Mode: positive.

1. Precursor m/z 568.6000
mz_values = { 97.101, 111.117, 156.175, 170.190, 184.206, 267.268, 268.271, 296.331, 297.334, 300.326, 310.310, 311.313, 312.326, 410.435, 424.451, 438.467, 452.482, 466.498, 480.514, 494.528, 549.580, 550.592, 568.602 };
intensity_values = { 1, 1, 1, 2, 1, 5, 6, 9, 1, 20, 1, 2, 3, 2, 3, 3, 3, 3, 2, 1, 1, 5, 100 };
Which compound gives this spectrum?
C37H78NO2+ fits the precursor and fragments; [M+H]+ of C37H77NO2. Structure not assigned. Elutes at 62.0 min.
Fragment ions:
568.602 = precursor
550.592 = C37H76NO+ (H2O lost)
494.528 = C33H68NO+ (C4H10O lost)
480.514 = C32H66NO+ (C5H12O lost)
466.498 = C31H64NO+
452.482 = C30H62NO+
438.467 = C29H60NO+
424.451 = C28H58NO+
410.435 = C27H56NO+
312.326 = C20H42NO+
310.310 = C20H40NO+
300.326 = C19H42NO+
296.331 = C20H42N+
267.268 = C18H35O+
184.206 = C12H26N+
170.190 = C11H24N+
156.175 = C10H22N+
111.117 = C8H15+
97.101 = C7H13+

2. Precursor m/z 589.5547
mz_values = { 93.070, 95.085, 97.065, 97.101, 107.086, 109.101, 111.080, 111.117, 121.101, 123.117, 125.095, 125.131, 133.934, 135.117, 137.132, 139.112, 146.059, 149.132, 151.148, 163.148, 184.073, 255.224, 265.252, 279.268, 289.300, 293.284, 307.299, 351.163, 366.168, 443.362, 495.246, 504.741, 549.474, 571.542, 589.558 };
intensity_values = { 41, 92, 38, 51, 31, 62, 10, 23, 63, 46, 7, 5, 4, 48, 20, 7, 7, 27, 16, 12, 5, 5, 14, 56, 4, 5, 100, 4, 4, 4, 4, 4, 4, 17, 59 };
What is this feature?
Ion formula C39H73O3+; adduct and structure open. Elutes at 61.8 min.
Fragment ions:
589.558 = precursor
571.542 = C39H71O2+ (H2O lost)
307.299 = C21H39O+
293.284 = C20H37O+
279.268 = C19H35O+
265.252 = C18H33O+
163.148 = C12H19+
151.148 = C11H19+
149.132 = C11H17+
139.112 = C9H15O+
137.132 = C10H17+
135.117 = C10H15+
125.095 = C8H13O+
123.117 = C9H15+
121.101 = C9H13+
111.117 = C8H15+
111.080 = C7H11O+
109.101 = C8H13+
107.086 = C8H11+
97.101 = C7H13+
97.065 = C6H9O+
95.085 = C7H11+
93.070 = C7H9+

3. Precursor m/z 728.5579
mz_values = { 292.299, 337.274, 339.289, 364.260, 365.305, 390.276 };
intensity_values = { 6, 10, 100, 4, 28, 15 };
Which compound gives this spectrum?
C41H79NO7P+; most likely C41H78NO7P as [M+H]+. No structure assigned. Elutes at 60.7 min.
Fragment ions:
390.276 = C20H41NO4P+
365.305 = C23H41O3+
364.260 = C18H39NO4P+
339.289 = C21H39O3+
337.274 = C21H37O3+
292.299 = C20H38N+

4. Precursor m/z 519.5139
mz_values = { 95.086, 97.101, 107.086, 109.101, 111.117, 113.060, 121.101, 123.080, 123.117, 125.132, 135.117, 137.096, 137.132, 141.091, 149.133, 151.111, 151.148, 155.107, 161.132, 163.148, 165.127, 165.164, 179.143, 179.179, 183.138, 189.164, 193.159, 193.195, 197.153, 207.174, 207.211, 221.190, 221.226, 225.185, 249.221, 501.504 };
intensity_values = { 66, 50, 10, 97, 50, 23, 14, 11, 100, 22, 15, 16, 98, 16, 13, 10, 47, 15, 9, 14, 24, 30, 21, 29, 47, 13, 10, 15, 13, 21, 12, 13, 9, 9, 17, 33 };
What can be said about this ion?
Best ion formula, uncertain: C35H67O2+. Elutes at 61.5 min.
Fragment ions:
501.504 = C35H65O+ (H2O lost)
249.221 = C17H29O+
225.185 = C14H25O2+
221.226 = C16H29+
221.190 = C15H25O+
207.211 = C15H27+
207.174 = C14H23O+
197.153 = C12H21O2+
193.195 = C14H25+
193.159 = C13H21O+
189.164 = C14H21+
183.138 = C11H19O2+
179.179 = C13H23+
179.143 = C12H19O+
165.164 = C12H21+
165.127 = C11H17O+
163.148 = C12H19+
161.132 = C12H17+
155.107 = C9H15O2+
151.148 = C11H19+
151.111 = C10H15O+
149.133 = C11H17+
141.091 = C8H13O2+
137.132 = C10H17+
137.096 = C9H13O+
135.117 = C10H15+
125.132 = C9H17+
123.117 = C9H15+
123.080 = C8H11O+
121.101 = C9H13+
113.060 = C6H9O2+
111.117 = C8H15+
109.101 = C8H13+
107.086 = C8H11+
97.101 = C7H13+
95.086 = C7H11+

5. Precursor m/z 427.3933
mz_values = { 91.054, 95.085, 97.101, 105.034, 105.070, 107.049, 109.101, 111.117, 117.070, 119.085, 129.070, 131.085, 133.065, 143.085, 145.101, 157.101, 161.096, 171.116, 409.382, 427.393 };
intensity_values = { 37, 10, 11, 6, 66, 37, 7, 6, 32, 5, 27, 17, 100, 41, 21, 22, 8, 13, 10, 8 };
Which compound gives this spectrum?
Ion formula C30H51O+; adduct and structure open. Elutes at 61.8 min.
Fragment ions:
427.393 = precursor
409.382 = C30H49+ (H2O lost)
171.116 = C13H15+
161.096 = C11H13O+
157.101 = C12H13+
145.101 = C11H13+
143.085 = C11H11+
133.065 = C9H9O+
131.085 = C10H11+
129.070 = C10H9+
119.085 = C9H11+
117.070 = C9H9+
111.117 = C8H15+
109.101 = C8H13+
107.049 = C7H7O+
105.070 = C8H9+
105.034 = C7H5O+
97.101 = C7H13+
95.085 = C7H11+
91.054 = C7H7+

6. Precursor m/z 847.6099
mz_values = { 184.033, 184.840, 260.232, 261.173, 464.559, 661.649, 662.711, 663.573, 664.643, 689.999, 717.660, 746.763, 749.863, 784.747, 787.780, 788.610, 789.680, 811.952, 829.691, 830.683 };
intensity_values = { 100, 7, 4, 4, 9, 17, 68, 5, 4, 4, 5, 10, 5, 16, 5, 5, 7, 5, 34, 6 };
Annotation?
No confident match or formula. Elutes at 60.3 min.

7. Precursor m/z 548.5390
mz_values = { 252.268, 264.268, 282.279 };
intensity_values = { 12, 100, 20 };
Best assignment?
Level 3: Cer 18:1;O2/18:0 | C36H71NO3 | [M+H-H2O]+. Elutes at 60.0 min.
Fragment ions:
282.279 = C18H36NO+
264.268 = C18H34N+
252.268 = C17H34N+

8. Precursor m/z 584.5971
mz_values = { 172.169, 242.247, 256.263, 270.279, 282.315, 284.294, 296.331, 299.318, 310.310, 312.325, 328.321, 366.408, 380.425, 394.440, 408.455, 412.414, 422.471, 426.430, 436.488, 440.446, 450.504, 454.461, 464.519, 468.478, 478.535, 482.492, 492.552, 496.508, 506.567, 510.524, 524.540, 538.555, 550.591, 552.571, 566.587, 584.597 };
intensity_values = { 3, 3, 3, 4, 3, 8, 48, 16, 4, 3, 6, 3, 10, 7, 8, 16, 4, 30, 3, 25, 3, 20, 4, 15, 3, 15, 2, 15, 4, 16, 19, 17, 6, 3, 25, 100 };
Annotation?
Level 4: C37H77NO3 | [M+H]+. Elutes at 59.4 min.
Fragment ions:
584.597 = precursor
566.587 = C37H76NO2+ (H2O lost)
552.571 = C36H74NO2+ (CH4O lost)
538.555 = C35H72NO2+ (C2H6O lost)
524.540 = C34H70NO2+ (C3H8O lost)
510.524 = C33H68NO2+ (C4H10O lost)
506.567 = C35H72N+ (C2H6O3 lost)
496.508 = C32H66NO2+ (C5H12O lost)
492.552 = C34H70N+ (C3H8O3 lost)
482.492 = C31H64NO2+
478.535 = C33H68N+
468.478 = C30H62NO2+
464.519 = C32H66N+
454.461 = C29H60NO2+
450.504 = C31H64N+
440.446 = C28H58NO2+
436.488 = C30H62N+
426.430 = C27H56NO2+
422.471 = C29H60N+
412.414 = C26H54NO2+
408.455 = C28H58N+
394.440 = C27H56N+
380.425 = C26H54N+
366.408 = C25H52N+
328.321 = C20H42NO2+
312.325 = C20H42NO+
310.310 = C20H40NO+
296.331 = C20H42N+
284.294 = C18H38NO+
282.315 = C19H40N+
270.279 = C17H36NO+
256.263 = C16H34NO+
242.247 = C15H32NO+
172.169 = C10H22NO+

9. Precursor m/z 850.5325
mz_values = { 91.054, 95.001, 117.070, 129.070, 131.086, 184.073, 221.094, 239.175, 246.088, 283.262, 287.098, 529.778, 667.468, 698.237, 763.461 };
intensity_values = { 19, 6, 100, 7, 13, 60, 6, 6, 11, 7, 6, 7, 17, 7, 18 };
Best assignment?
Lipid: PC 42:12 (C50H76NO8P, [M+H]+). Elutes at 61.9 min.
Fragment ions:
283.262 = C18H35O2+
246.088 = C10H17NO4P+
221.094 = C9H18O4P+
184.073 = C5H15NO4P+
131.086 = C10H11+
129.070 = C10H9+
117.070 = C9H9+
91.054 = C7H7+

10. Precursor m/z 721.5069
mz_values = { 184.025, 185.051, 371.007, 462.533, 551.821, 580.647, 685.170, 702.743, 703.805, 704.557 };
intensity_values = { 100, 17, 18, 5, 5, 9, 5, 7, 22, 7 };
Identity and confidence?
Unknown. Elutes at 61.6 min.

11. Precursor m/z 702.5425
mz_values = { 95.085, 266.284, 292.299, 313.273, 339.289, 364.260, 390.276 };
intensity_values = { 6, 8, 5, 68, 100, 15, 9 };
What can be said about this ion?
Ion formula C39H77NO7P+; adduct and structure open. Elutes at 58.8 min.
Fragment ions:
390.276 = C20H41NO4P+
364.260 = C18H39NO4P+
339.289 = C21H39O3+
313.273 = C19H37O3+
292.299 = C20H38N+
266.284 = C18H36N+
95.085 = C7H11+

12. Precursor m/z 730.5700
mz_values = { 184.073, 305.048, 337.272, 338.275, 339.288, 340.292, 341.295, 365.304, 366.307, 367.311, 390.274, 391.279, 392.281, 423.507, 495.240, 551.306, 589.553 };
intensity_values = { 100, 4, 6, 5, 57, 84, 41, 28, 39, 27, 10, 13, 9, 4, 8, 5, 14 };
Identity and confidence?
Precursor ion composition C41H81NO7P+; no structure assigned. Elutes at 60.2 min.
Fragment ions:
589.553 = C39H73O3+
392.281 = C23H38NO4+
390.274 = C20H41NO4P+
365.304 = C23H41O3+
339.288 = C21H39O3+
337.272 = C21H37O3+
184.073 = C5H15NO4P+

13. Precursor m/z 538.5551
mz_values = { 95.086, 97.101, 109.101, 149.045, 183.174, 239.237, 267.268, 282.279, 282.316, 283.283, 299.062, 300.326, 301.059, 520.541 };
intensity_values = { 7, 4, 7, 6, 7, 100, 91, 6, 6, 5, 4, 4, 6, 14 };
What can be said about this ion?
Ion formula C35H72NO2+; adduct and structure open. Elutes at 62.1 min.
Fragment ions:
300.326 = C19H42NO+
282.316 = C19H40N+
282.279 = C18H36NO+
267.268 = C18H35O+
239.237 = C16H31O+
183.174 = C12H23O+
109.101 = C8H13+
97.101 = C7H13+
95.086 = C7H11+

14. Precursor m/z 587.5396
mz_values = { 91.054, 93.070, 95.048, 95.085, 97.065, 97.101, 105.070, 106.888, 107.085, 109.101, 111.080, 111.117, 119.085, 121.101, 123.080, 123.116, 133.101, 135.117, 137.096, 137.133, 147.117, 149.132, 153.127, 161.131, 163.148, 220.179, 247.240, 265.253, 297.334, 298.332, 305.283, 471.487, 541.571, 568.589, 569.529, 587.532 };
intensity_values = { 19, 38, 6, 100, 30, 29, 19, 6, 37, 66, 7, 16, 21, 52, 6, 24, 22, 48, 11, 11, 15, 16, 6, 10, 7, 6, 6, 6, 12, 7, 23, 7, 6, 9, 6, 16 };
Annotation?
Best ion formula, uncertain: C39H71O3+. Elutes at 59.3 min.
Fragment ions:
587.532 = precursor
569.529 = C39H69O2+ (H2O lost)
305.283 = C21H37O+
265.253 = C18H33O+
163.148 = C12H19+
161.131 = C12H17+
153.127 = C10H17O+
149.132 = C11H17+
147.117 = C11H15+
137.133 = C10H17+
137.096 = C9H13O+
135.117 = C10H15+
133.101 = C10H13+
123.116 = C9H15+
123.080 = C8H11O+
121.101 = C9H13+
119.085 = C9H11+
111.117 = C8H15+
111.080 = C7H11O+
109.101 = C8H13+
107.085 = C8H11+
105.070 = C8H9+
97.101 = C7H13+
97.065 = C6H9O+
95.085 = C7H11+
95.048 = C6H7O+
93.070 = C7H9+
91.054 = C7H7+

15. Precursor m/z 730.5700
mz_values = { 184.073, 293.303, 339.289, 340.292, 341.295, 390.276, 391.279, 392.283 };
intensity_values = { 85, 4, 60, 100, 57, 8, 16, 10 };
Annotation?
Precursor ion composition C41H81NO7P+; no structure assigned. Elutes at 59.2 min.
Fragment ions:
390.276 = C20H41NO4P+
339.289 = C21H39O3+
184.073 = C5H15NO4P+

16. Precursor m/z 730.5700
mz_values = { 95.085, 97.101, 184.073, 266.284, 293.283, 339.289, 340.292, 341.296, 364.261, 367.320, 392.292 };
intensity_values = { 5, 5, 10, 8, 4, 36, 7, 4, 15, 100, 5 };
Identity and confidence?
Ion formula C41H81NO7P+; adduct and structure open. Elutes at 61.5 min.
Fragment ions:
392.292 = C20H43NO4P+
367.320 = C23H43O3+
364.261 = C18H39NO4P+
339.289 = C21H39O3+
293.283 = C20H37O+
266.284 = C18H36N+
184.073 = C5H15NO4P+
97.101 = C7H13+
95.085 = C7H11+

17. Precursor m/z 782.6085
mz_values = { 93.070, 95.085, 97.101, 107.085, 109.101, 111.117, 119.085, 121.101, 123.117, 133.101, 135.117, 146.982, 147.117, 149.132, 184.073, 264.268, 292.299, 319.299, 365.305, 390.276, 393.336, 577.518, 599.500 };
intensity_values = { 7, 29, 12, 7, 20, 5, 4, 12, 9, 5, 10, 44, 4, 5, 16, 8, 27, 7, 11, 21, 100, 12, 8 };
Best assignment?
C45H85NO7P+; most likely C45H84NO7P as [M+H]+. No structure assigned. Elutes at 62.3 min.
Fragment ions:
599.500 = C39H67O4+
577.518 = C37H69O4+
393.336 = C25H45O3+
390.276 = C20H41NO4P+
365.305 = C23H41O3+
319.299 = C22H39O+
292.299 = C20H38N+
264.268 = C18H34N+
184.073 = C5H15NO4P+
149.132 = C11H17+
147.117 = C11H15+
135.117 = C10H15+
133.101 = C10H13+
123.117 = C9H15+
121.101 = C9H13+
119.085 = C9H11+
111.117 = C8H15+
109.101 = C8H13+
107.085 = C8H11+
97.101 = C7H13+
95.085 = C7H11+
93.070 = C7H9+

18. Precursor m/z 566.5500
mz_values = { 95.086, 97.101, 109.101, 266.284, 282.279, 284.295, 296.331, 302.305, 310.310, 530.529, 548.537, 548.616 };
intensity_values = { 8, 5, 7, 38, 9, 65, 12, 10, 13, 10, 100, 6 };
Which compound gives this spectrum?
C36H72NO3+; most likely C36H71NO3 as [M+H]+. No structure assigned. Elutes at 58.7 min.
Fragment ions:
548.537 = C36H70NO2+ (H2O lost)
530.529 = C36H68NO+ (2 H2O lost)
310.310 = C20H40NO+
302.305 = C18H40NO2+
296.331 = C20H42N+
284.295 = C18H38NO+
282.279 = C18H36NO+
266.284 = C18H36N+
109.101 = C8H13+
97.101 = C7H13+
95.086 = C7H11+

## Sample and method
Source: Homo sapiens
Instrument: LTQ Orbitrap Velos
Preparation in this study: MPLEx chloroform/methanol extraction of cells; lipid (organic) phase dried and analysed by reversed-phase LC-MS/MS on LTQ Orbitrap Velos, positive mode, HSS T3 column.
Run details: extract: MPLEx chloroform/methanol, lipid phase; time: 48 h; treatment: mock infection; method: lipidomics, positive mode, LC-MS/MS, LTQ Orbitrap Velos; material: primary human airway epithelial cells
Study: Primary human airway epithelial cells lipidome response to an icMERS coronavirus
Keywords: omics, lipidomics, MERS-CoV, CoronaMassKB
